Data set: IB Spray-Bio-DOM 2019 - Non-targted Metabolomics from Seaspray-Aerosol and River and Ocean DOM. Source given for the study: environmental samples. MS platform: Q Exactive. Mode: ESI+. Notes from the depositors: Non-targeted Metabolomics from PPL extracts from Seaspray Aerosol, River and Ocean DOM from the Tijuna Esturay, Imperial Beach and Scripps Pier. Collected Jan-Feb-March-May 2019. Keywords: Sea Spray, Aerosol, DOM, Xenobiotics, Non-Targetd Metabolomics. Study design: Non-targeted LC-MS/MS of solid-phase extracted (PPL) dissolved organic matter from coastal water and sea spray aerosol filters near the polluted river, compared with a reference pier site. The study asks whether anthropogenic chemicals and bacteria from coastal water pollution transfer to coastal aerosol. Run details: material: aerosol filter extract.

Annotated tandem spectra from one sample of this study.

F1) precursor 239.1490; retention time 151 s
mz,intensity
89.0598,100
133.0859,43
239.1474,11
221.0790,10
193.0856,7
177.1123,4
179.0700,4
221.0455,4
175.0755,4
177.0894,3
The ion is C10H23O6+. Possibly formed in the source. (p = 1.00).
Peak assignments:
- m/z 239.1474 C10H23O6+ (precursor)
- m/z 89.0598 C4H9O2+

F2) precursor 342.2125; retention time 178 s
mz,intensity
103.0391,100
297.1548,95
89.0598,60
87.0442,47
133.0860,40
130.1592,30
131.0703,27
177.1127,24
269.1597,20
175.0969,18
The ion is C14H32NO8+. (p = 0.98).
Peak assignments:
- m/z 297.1548 C12H25O8+ loss of C2H7N
- m/z 269.1597 C11H25O7+ loss of C3H7NO
- m/z 177.1127 C8H17O4+
- m/z 175.0969 C8H15O4+
- m/z 131.0703 C6H11O3+
- m/z 103.0391 C4H7O3+
- m/z 89.0598 C4H9O2+
- m/z 87.0442 C4H7O2+

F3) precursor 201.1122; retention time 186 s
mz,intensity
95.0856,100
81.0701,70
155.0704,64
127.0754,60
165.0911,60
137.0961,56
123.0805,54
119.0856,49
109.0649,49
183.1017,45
The ion is C10H17O4+. (p = 1.00).
Peak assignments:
- m/z 183.1017 C10H15O3+ loss of H2O
- m/z 165.0911 C10H13O2+ loss of 2 H2O
- m/z 155.0704 C8H11O3+ loss of C2H6O
- m/z 137.0961 C9H13O+ loss of CH2O2 + H2O
- m/z 127.0754 C7H11O2+ loss of C3H6O2
- m/z 119.0856 C9H11+ loss of CH6O4
- m/z 109.0649 C7H9O+ loss of C3H8O3
- m/z 95.0856 C7H11+
- m/z 81.0701 C6H9+

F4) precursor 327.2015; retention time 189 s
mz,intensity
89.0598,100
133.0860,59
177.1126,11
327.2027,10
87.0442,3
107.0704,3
The ion is C14H31O8+. (p = 1.00).
Peak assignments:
- m/z 327.2027 C14H31O8+ (precursor)
- m/z 177.1126 C8H17O4+
- m/z 89.0598 C4H9O2+

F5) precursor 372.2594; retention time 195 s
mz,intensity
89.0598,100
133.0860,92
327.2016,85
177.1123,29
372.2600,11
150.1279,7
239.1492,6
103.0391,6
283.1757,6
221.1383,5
Ion C16H38NO8+, likely [M+NH4]+ of C16H34O8; structure open. (p = 0.95).
Peak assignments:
- m/z 372.2600 C16H38NO8+ (precursor)
- m/z 327.2016 C14H31O8+ loss of C2H7N
- m/z 283.1757 C12H27O7+ loss of C4H11NO
- m/z 239.1492 C10H23O6+
- m/z 177.1123 C8H17O4+
- m/z 150.1279 C10H16N+
- m/z 103.0391 C4H7O3+
- m/z 89.0598 C4H9O2+
Ranked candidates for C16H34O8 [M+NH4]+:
- CCOCCOCCOCCOCCOCCOCCOCCO 20%
- not listed 80%
